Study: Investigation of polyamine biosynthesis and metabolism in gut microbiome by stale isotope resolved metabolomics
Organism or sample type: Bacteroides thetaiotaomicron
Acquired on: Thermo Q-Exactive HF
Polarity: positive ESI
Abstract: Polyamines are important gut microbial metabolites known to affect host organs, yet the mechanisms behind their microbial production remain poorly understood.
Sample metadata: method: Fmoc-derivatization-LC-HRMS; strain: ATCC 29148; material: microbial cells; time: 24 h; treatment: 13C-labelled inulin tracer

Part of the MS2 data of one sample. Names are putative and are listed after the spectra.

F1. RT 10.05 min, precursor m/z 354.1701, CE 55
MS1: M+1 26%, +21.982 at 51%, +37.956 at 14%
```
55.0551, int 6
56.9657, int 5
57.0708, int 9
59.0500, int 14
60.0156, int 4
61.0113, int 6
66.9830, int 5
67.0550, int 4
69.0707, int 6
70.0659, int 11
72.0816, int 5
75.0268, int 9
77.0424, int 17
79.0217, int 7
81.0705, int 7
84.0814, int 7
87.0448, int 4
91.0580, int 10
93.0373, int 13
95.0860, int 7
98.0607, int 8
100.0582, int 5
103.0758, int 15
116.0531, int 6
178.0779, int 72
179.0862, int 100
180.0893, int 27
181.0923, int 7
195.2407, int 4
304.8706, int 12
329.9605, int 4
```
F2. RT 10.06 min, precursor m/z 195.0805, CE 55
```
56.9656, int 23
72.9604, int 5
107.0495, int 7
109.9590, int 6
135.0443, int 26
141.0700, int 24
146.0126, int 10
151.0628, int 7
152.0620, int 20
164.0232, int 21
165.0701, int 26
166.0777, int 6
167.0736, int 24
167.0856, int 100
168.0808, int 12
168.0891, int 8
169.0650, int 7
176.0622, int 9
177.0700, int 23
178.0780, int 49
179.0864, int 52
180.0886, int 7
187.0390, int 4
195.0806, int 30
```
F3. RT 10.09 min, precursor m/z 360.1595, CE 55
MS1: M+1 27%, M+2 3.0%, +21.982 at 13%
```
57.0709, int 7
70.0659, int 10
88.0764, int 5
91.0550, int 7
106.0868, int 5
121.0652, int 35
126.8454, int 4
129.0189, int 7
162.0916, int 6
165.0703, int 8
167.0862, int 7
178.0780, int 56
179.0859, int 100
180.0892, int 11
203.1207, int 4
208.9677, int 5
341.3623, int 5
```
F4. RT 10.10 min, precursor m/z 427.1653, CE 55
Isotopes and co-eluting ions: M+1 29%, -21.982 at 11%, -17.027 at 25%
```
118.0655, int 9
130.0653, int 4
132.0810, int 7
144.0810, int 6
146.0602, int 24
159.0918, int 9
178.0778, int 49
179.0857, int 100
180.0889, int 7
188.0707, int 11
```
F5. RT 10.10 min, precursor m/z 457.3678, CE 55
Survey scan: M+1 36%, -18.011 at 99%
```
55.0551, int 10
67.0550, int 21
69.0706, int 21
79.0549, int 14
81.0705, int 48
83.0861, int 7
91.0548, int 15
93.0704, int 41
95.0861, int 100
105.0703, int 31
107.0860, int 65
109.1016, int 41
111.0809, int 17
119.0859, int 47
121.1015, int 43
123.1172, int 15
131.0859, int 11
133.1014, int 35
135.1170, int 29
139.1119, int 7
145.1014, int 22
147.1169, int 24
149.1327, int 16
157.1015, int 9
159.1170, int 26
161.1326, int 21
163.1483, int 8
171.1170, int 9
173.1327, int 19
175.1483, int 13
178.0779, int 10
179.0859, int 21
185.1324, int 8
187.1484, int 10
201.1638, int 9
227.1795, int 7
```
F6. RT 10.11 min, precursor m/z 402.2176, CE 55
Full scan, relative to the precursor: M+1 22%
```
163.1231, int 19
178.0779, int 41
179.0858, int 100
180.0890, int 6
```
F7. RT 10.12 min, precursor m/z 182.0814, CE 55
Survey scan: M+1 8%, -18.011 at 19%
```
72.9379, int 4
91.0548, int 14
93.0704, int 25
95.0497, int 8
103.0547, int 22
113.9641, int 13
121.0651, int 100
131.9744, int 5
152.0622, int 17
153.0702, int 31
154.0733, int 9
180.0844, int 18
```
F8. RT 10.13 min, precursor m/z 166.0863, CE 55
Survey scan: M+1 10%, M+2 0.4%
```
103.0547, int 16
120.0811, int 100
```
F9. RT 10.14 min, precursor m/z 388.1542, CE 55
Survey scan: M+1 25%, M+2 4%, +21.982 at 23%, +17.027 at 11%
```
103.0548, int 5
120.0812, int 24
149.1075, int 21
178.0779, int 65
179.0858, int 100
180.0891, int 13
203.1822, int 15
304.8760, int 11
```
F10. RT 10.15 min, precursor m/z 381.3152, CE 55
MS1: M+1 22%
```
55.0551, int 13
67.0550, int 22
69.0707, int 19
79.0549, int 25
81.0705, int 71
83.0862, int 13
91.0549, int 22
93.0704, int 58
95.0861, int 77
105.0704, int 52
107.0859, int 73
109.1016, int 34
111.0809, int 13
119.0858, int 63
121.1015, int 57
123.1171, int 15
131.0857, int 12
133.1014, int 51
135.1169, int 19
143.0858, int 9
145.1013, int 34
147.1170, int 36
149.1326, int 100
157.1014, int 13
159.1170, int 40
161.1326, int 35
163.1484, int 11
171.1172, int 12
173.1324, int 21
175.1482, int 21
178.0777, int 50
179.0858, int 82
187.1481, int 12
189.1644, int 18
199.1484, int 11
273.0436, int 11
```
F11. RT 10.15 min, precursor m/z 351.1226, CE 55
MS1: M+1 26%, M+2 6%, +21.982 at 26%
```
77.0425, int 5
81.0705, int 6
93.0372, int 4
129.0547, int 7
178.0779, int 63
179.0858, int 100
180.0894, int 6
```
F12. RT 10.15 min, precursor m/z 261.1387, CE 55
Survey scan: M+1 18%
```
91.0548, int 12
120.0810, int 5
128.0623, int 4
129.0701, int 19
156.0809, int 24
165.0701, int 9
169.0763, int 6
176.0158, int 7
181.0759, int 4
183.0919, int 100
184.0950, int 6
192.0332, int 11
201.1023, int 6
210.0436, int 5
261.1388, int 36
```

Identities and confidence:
F1 (354.1701): Composition C21H24NO4+; not identified further. Confidence 1.00.
Fragment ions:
- 55.0551 C4H7+
- 57.0708 C4H9+
- 59.0500 C3H7O+
- 67.0550 C5H7+
- 69.0707 C5H9+
- 70.0659 C4H8N+
- 72.0816 C4H10N+
- 81.0705 C6H9+
- 84.0814 C5H10N+
- 87.0448 C4H7O2+
- 95.0860 C7H11+
- 98.0607 C5H8NO+
- 103.0758 C5H11O2+
- 178.0779 C14H10+•
- 179.0862 C14H11+
F2 (195.0805): Composition C14H11O+; not identified further. Confidence 1.00.
Fragment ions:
- 107.0495 C7H7O+ (C7H4 lost)
- 141.0700 C11H9+ (C3H2O lost)
- 152.0620 C12H8+•
- 165.0701 C13H9+ (CH2O lost)
- 167.0856 C13H11+ (CO lost)
- 169.0650 C12H9O+ (C2H2 lost)
- 177.0700 C14H9+ (H2O lost)
- 178.0780 C14H10+•
- 195.0806 precursor
F3 (360.1595): Composition C23H22NO3+; not identified further.
Fragment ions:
- 57.0709 C4H9+
- 70.0659 C4H8N+
- 88.0764 C4H10NO+
- 91.0550 C7H7+
- 106.0868 C4H12NO2+
- 121.0652 C8H9O+
- 162.0916 C10H12NO+
- 165.0703 C13H9+
- 167.0862 C13H11+
- 178.0780 C14H10+•
- 179.0859 C14H11+
F4 (427.1653): C26H22N2O4, [M+H]+, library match (level 2). SMILES O=C(NC(Cc1c[nH]c2ccccc12)C(=O)O)OCC1c2ccccc2-c2ccccc21.
Fragment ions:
- 118.0655 C8H8N+ (piece *c1c[nH]c2ccccc12)
- 130.0653 C9H8N+ indolylmethyl (quinolinium)
- 132.0810 C9H10N+ (piece *Cc1c[nH]c2ccccc12)
- 144.0810 C10H10N+
- 146.0602 C9H8NO+
- 159.0918 C10H11N2+ tryptophan immonium
- 178.0778 C14H10+•
- 179.0857 C14H11+ (piece *CC1c2ccccc2-c2ccccc21)
- 188.0707 C11H10NO2+ (piece *C(Cc1c[nH]c2ccccc12)C(=O)O)
F5 (457.3678): Composition C30H49O3+; not identified further.
Fragment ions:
- 55.0551 C4H7+
- 67.0550 C5H7+
- 69.0706 C5H9+
- 79.0549 C6H7+
- 81.0705 C6H9+
- 83.0861 C6H11+
- 91.0548 C7H7+
- 93.0704 C7H9+
- 95.0861 C7H11+
- 105.0703 C8H9+
- 107.0860 C8H11+
- 109.1016 C8H13+
- 111.0809 C7H11O+
- 119.0859 C9H11+
- 121.1015 C9H13+
- 123.1172 C9H15+
- 131.0859 C10H11+
- 133.1014 C10H13+
- 135.1170 C10H15+
- 139.1119 C9H15O+
- 145.1014 C11H13+
- 147.1169 C11H15+
- 149.1327 C11H17+
- 157.1015 C12H13+
- 159.1170 C12H15+
- 161.1326 C12H17+
- 163.1483 C12H19+
- 171.1170 C13H15+
- 173.1327 C13H17+
- 175.1483 C13H19+
- 179.0859 C14H11+
- 185.1324 C14H17+
- 187.1484 C14H19+
- 201.1638 C15H21+
- 227.1795 C17H23+
F6 (402.2176): Ion formula probably C25H28N3O2+. Likely class: Fluorenes. Confidence 0.66.
Fragment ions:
- 163.1231 C10H15N2+
- 178.0779 C14H10+•
- 179.0858 C14H11+
F7 (182.0814): Composition C9H12NO3+; not identified further.
Fragment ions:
- 91.0548 C7H7+ (C2H5NO3 lost)
- 93.0704 C7H9+ (C2H3NO3 lost)
- 95.0497 C6H7O+ (C3H5NO2 lost)
- 103.0547 C8H7+ (CH5NO3 lost)
- 121.0651 C8H9O+ (CH3NO2 lost)
F8 (166.0863): Putatively Phenylalanine (C9H11NO2, [M+H]+): NC(Cc1ccccc1)C(=O)O.
Fragment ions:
- 103.0547 C8H7+ (CH5NO2 lost)
- 120.0811 C8H10N+ (CH2O2 lost)
F9 (388.1542): Likely formula C24H21NO4 ([M+H]+, ion C24H22NO4+).
Structure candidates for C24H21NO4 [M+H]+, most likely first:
- Fmoc-phenylalanine, O=C(NC(Cc1ccccc1)C(=O)O)OCC1c2ccccc2-c2ccccc21 0.50
- CN(C(=O)OCC1c2ccccc2-c2ccccc21)C(C(=O)O)c1ccccc1 0.05
- O=C(NCC(C(=O)O)c1ccccc1)OCC1c2ccccc2-c2ccccc21 0.05
- not listed 0.40
Fragment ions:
- 103.0548 C8H7+
- 120.0812 C8H10N+
- 178.0779 C14H10+•
- 179.0858 C14H11+
F10 (381.3152): Ion formula probably C27H41O+. Confidence 0.76.
Fragment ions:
- 55.0551 C4H7+
- 67.0550 C5H7+
- 69.0707 C5H9+
- 79.0549 C6H7+
- 81.0705 C6H9+
- 83.0862 C6H11+
- 91.0549 C7H7+
- 93.0704 C7H9+
- 95.0861 C7H11+
- 105.0704 C8H9+
- 107.0859 C8H11+
- 109.1016 C8H13+
- 111.0809 C7H11O+
- 119.0858 C9H11+
- 121.1015 C9H13+
- 123.1171 C9H15+
- 131.0857 C10H11+
- 133.1014 C10H13+
- 135.1169 C10H15+
- 143.0858 C11H11+
- 145.1013 C11H13+
- 147.1170 C11H15+
- 149.1326 C11H17+
- 157.1014 C12H13+
- 159.1170 C12H15+
- 161.1326 C12H17+
- 163.1484 C12H19+
- 171.1172 C13H15+
- 173.1324 C13H17+
- 175.1482 C13H19+
- 179.0858 C14H11+
- 187.1481 C14H19+
- 189.1644 C14H21+
- 199.1484 C15H19+
F11 (351.1226): Ion C21H19O5+; neutral C21H18O5, RDBE 13; structure open.
Fragment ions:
- 81.0705 C6H9+
- 129.0547 C6H9O3+
- 178.0779 C14H10+•
- 179.0858 C14H11+
F12 (261.1387): Likely formula C18H16N2 ([M+H]+, ion C18H17N2+).
Fragment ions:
- 91.0548 C7H7+
- 120.0810 C8H10N+
- 129.0701 C10H9+
- 156.0809 C11H10N+
- 165.0701 C13H9+ (C5H8N2 lost)
- 169.0763 C11H9N2+ (C7H8 lost)
- 181.0759 C12H9N2+ (C6H8 lost)
- 183.0919 C12H11N2+ (C6H6 lost)
- 261.1388 precursor
